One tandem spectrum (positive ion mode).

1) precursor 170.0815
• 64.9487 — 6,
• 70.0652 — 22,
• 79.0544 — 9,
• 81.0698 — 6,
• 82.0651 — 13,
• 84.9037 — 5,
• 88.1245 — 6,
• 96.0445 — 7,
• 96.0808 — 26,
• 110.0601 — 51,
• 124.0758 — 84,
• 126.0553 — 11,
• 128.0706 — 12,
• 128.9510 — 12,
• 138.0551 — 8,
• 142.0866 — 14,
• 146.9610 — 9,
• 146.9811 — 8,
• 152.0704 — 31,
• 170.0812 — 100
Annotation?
The ion is C8H12NO3+. Confidence 0.98. Observed at 140 s.
Peaks: 70.0652 C4H8N+; 79.0544 C6H7+ loss of C2H5NO3; 81.0698 C6H9+ loss of C2H3NO3; 82.0651 C5H8N+ loss of C3H4O3; 96.0445 C5H6NO+ loss of C3H6O2; 96.0808 C6H10N+ loss of C2H2O3; 110.0601 C6H8NO+ loss of C2H4O2; 124.0758 C7H10NO+ loss of CH2O2; 126.0553 C6H8NO2+ loss of C2H4O; 128.0706 C6H10NO2+ loss of C2H2O; 138.0551 C7H8NO2+ loss of CH4O; 142.0866 C7H12NO2+ loss of CO; 152.0704 C8H10NO2+ loss of H2O; 170.0812 C8H12NO3+ (precursor)

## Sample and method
Source: Mus musculus
Acquired on: Q Exactive
Method: Q Exactive
Material: feces
Strain: C57BL/6J
Data set: Hyperglycemic Gut Antibiotic Resilience
Keywords: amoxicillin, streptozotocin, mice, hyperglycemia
